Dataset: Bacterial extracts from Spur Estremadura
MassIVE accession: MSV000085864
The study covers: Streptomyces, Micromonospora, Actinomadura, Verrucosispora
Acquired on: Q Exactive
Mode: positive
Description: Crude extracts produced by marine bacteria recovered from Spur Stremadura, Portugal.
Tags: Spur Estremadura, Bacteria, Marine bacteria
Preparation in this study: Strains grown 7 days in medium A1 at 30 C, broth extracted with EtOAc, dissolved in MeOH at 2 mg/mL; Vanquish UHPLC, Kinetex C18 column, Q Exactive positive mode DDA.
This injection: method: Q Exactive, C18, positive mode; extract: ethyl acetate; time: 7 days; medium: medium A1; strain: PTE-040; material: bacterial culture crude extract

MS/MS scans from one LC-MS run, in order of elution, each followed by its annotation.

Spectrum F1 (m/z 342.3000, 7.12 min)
"81.0704","51" C6H9+
"83.0861","67" C6H11+
"85.0290","64" C4H5O2+
"86.0605","257" C4H8NO+
"90.0554","999" C3H8NO2+
"95.0860","103" C7H11+
"97.1016","56" C7H13+
"104.0709","73" C4H10NO2+
"105.0702","47" C8H9+
"109.1013","59" C8H13+
"282.2786","86" C18H36NO+ (loss of C2H4O2)
"297.1840","102"
"324.2892","266" C20H38NO2+ (loss of H2O)
"342.3011","115" C20H40NO3+ precursor
Annotation: Likely formula C20H39NO3 ([M+H]+, ion C20H40NO3+). Class: Carboxylic acids and derivatives. (p = 0.99)

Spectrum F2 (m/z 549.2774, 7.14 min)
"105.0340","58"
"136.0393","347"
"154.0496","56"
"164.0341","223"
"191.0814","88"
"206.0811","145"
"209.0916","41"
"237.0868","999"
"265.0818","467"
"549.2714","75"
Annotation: Not annotated.

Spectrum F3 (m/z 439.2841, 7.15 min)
"81.0704","475" C6H9+
"91.0546","772" C7H7+
"93.0703","368" C7H9+
"117.0701","376" C9H9+
"121.1013","655" C9H13+
"125.0962","414" C8H13O+
"129.0699","416" C10H9+
"139.1116","905" C9H15O+
"167.1065","999" C10H15O2+
"281.1534","394" C19H21O2+ (loss of C9H18O2)
"349.2163","333" C24H29O2+ (loss of C4H10O2)
"361.2525","464" C26H33O+ (loss of C2H6O3)
"403.2625","577" C28H35O2+ (loss of 2 H2O)
"421.2730","367" C28H37O3+ (loss of H2O)
Annotation: Ion formula probably C28H39O4+. May be an in-source fragment. (p = 0.73)

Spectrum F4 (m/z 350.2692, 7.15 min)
"89.0602","61"
"108.0447","999" C6H6NO+
"126.0550","920" C6H8NO2+
"149.0708","49"
"151.0964","52"
"350.2691","116" C21H36NO3+ precursor
Annotation: Likely formula C21H35NO3 ([M+H]+, ion C21H36NO3+). (p = 0.86).
Chance of each structure for C21H35NO3 [M+H]+: 0.12 N-(3,4-dihydroxyphenyl)-13-methyltetradecanamide, CC(C)CCCCCCCCCCCC(=O)Nc1ccc(O)c(O)c1; 0.88 something else

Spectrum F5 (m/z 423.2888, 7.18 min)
"81.0704","667" C6H9+
"91.0547","908" C7H7+
"93.0703","375" C7H9+
"95.0859","540" C7H11+
"107.0858","430" C8H11+
"109.1014","999" C8H13+
"123.1169","819" C9H15+
"129.0699","569" C10H9+
"135.1168","650" C10H15+
"145.1010","362" C11H13+
"151.1116","929" C10H15O+
"163.1115","978" C11H15O+
"181.1222","562" C11H17O2+
"423.2870","404" C28H39O3+ precursor
Annotation: The ion is C28H39O3+. (p = 0.98)

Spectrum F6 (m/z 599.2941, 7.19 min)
"186.0161","732" C8H5NNaO3+
"200.0319","119"
"243.0738","999" C11H12N2NaO3+
"257.0895","108"
"259.0684","112" C11H12N2NaO4+
"287.0634","389" C12H12N2NaO5+
"301.0789","43"
"335.2195","108" C18H32NaO4+
"436.2669","160" C22H39NNaO6+ (loss of C8H5NO3)
"599.2914","223" C30H44N2NaO9+ precursor
Annotation: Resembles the [M+Na]+ spectrum of Antimycin A (CCCCCCC1C(=O)OC(C)C(NC(=O)c2cccc(NC=O)c2O)C(=O)OC(C)C1OC(=O)CC(C)C, m/z 571.2626); the precursor differs by +C2H4. Likely C30H44N2O9, observed as [M+Na]+. The scaffold is a hypothesis.

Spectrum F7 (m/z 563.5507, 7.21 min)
"81.0704","131" C6H9+
"83.0860","180" C6H11+
"95.0859","153" C7H11+
"97.1016","196" C7H13+
"109.1014","96" C8H13+
"111.1171","114" C8H15+
"121.1013","97" C9H13+
"135.1168","138" C10H15+
"149.1324","107" C11H17+
"237.0868","284"
"247.2418","238" C18H31+
"265.0816","150"
"265.2523","244" C18H33O+
"282.2788","999" C18H36NO+
Annotation: The ion is C36H71N2O2+. Class: Fatty Acyls. (p = 1.00)

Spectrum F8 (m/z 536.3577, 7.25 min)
"81.0705","80" C6H9+
"83.0861","58" C6H11+
"95.0860","81" C7H11+
"97.1017","57" C7H13+
"109.1015","58" C8H13+
"121.1012","52" C9H13+
"123.1171","63" C9H15+
"133.1012","59" C10H13+
"135.1167","47" C10H15+
"149.0233","999" C8H5O3+
"207.0651","910" C11H11O4+
"245.2262","155" C18H29+
"263.2368","160" C18H31O+
"354.2427","67"
Annotation: Likely formula C30H46O7 ([M+NH4]+, ion C30H50NO7+). (p = 0.92)

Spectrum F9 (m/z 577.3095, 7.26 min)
"105.0008","347"
"136.0393","304" C7H6NO2+
"154.0501","55" C7H8NO3+
"164.0341","241" C8H6NO3+
"191.0815","68" C10H11N2O2+
"237.0869","999" C11H13N2O4+
"261.0858","43"
"265.0817","556" C12H13N2O5+
"346.2130","43"
Annotation: Likely formula C30H44N2O9 ([M+H]+, ion C30H45N2O9+). Class: Benzene and substituted derivatives. (p = 0.93).
Chance of each structure for C30H44N2O9 [M+H]+: 0.14 Antimycin A16, CCCCCCC1C(=O)OC(C)C(NC(=O)c2cccc(NC=O)c2O)C(=O)OC(C)C1OC(=O)CCC(C)CC; 0.03 CCCCCCCCC1C(=O)OC(C)C(NC(=O)c2cccc(NC=O)c2O)C(=O)OC(C)C1OC(=O)CC(C)C (in silico); 0.83 something else

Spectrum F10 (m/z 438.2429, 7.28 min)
"91.0547","192" C7H7+
"129.0699","50" C10H9+
"148.0394","68" C8H6NO2+
"167.0856","108" C13H11+
"191.0857","43" C15H11+
"231.1169","84" C18H15+
"276.1017","60" C18H14NO2+ (loss of C12H18)
"322.1213","36"
"335.1305","39" C24H17NO+•
"336.1380","121" C24H18NO+ (loss of C6H14O)
"352.1324","67" C24H18NO2+ (loss of C6H14)
"360.1958","43" C24H26NO2+ (loss of C6H6)
"420.2321","195" C30H30NO+ (loss of H2O)
"438.2425","999" C30H32NO2+ precursor
Annotation: The ion is C30H32NO2+. (p = 0.98)

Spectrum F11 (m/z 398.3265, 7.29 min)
"81.0705","56" C6H9+
"88.0762","88" C4H10NO+
"95.0859","48" C7H11+
"97.1014","41" C7H13+
"105.0338","55" C7H5O+
"106.0865","134" C4H12NO2+
"107.0856","41" C8H11+
"111.0444","431" C6H7O2+
"116.0708","999" C5H10NO2+
"126.0372","100"
"134.0811","178" C5H12NO3+
"152.0529","564"
"163.1478","43" C12H19+
"191.1431","45" C13H19O+
Annotation: The ion is C23H44NO4+. (p = 0.99)

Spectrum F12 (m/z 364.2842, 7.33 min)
"89.0602","216"
"108.0447","999" C6H6NO+
"126.0550","926" C6H8NO2+
"133.0859","64"
"149.0709","50"
"151.0964","156"
"347.3152","50"
"364.2842","128" C22H38NO3+ precursor
Annotation: Likely formula C22H37NO3 ([M+H]+, ion C22H38NO3+). (p = 0.96)

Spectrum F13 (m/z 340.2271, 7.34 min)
"81.0704","64" C6H9+
"95.0859","174" C7H11+
"107.0858","49" C8H11+
"109.1014","136" C8H13+
"119.0856","53" C9H11+
"123.1169","62" C9H15+
"133.1012","85" C10H13+
"147.1167","90" C11H15+ (loss of C11H15NO2)
"161.1323","148" C12H17+ (loss of C10H13NO2)
"203.1793","999" C15H23+ (loss of C7H7NO2)
Annotation: The ion is C22H30NO2+. Class: Prenol lipids. (p = 1.00)

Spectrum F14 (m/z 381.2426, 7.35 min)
"81.0704","208" C6H9+
"91.0547","95" C7H7+
"117.0701","76" C9H9+
"123.0806","56" C8H11O+
"129.0699","121" C10H9+
"131.0858","45" C10H11+
"141.0909","76" C8H13O2+
"143.0856","55" C11H11+
"157.0648","180" C11H9O+
"183.1016","151" C10H15O3+ (loss of C15H18)
"195.1015","836" C11H15O3+ (loss of C14H18)
"241.1586","103" C17H21O+ (loss of C8H12O2)
"297.1481","185" C19H21O3+ (loss of C6H12)
"381.2424","999" C25H33O3+ precursor
Annotation: Ion formula probably C25H33O3+. (p = 0.78)

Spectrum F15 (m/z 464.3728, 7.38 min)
"81.0704","57" C6H9+
"95.0132","76" C5H3O2+
"95.0860","138" C7H11+
"109.1015","97" C8H13+
"119.0857","50" C9H11+
"133.1012","61" C10H13+
"147.1168","80" C11H15+
"149.0233","383" C8H5O3+
"161.1324","105" C12H17+
"167.0339","66" C8H7O4+
"203.1794","999" C15H23+
"209.1535","183" C13H21O2+
"327.2318","54"
"368.2581","453"
Annotation: Likely formula C28H46O4 ([M+NH4]+, ion C28H50NO4+). Class: Prenol lipids. (p = 0.97)

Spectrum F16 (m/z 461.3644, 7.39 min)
"85.1017","976" C6H13+
"91.0546","56" C7H7+
"99.1173","90" C7H15+
"105.0701","43" C8H9+
"121.0647","91" C8H9O+
"149.0233","999" C8H5O3+
"167.0335","65" C8H7O4+
"206.0814","50"
"221.0960","117"
"333.1842","103"
"416.3168","70"
Annotation: Likely formula C29H48O4 ([M+H]+, ion C29H49O4+). (p = 0.91)

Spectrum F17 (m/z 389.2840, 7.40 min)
"91.0548","286" C7H7+
"105.0701","157" C8H9+
"106.9986","100"
"117.0701","162" C9H9+
"133.0263","121"
"147.1169","279" C11H15+
"173.1325","147" C13H17+
"287.1784","128" C22H23+ (loss of C6H14O)
"300.2353","132"
"333.2212","591" C24H29O+ (loss of C4H8)
"348.2231","112"
"361.2895","348" C27H37+ (loss of CO)
"371.2701","133"
"389.2823","999" C28H37O+ precursor
Annotation: Ion formula probably C28H37O+. This ion alone may not settle the call. (p = 0.75)

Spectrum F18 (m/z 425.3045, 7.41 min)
"81.0704","215" C6H9+
"91.0546","999" C7H7+
"95.0859","217" C7H11+
"105.0701","297" C8H9+
"109.1014","387" C8H13+
"117.0700","492" C9H9+
"129.0698","261" C10H9+
"131.0855","228" C10H11+
"147.1167","323" C11H15+
"281.1538","270" C19H21O2+ (loss of C9H20O)
"309.1852","213" C21H25O2+ (loss of C7H16O)
"361.2886","359" C27H37+ (loss of CH2O2 + H2O)
"389.2834","467" C28H37O+ (loss of 2 H2O)
"407.2940","668" C28H39O2+ (loss of H2O)
Annotation: The ion is C28H41O3+. (p = 0.98)

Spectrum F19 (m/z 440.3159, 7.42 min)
"81.0704","322" C6H9+
"91.0547","176" C7H7+
"95.0859","81" C7H11+
"107.0858","89" C8H11+
"109.1014","304" C8H13+
"117.0701","91" C9H9+
"123.1169","999" C9H15+
"129.0699","84" C10H9+
"133.1011","164" C10H13+
"151.1116","189" C10H15O+
"169.1221","117" C10H17O2+
"255.1741","95" C18H23O+ (loss of C10H19NO2)
"405.2786","74" C28H37O2+ (loss of H2O + NH3)
"423.2890","597" C28H39O3+ (loss of NH3)
Annotation: The ion is C28H42NO3+. (p = 1.00)

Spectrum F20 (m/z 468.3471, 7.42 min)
"81.0704","265" C6H9+
"91.0545","126" C7H7+
"107.0858","76" C8H11+
"109.1015","270" C8H13+
"123.1170","863" C9H15+
"133.1015","146" C10H13+
"151.1117","175" C10H15O+
"169.1227","134" C10H17O2+
"187.1330","63" C10H19O3+
"199.1479","67" C15H19+
"255.1737","92" C18H23O+
"265.1413","73"
"405.2786","118" C28H37O2+ (loss of C2H9NO)
"423.2896","999" C28H39O3+ (loss of C2H7N)
Annotation: The ion is C30H46NO3+. (p = 0.99)
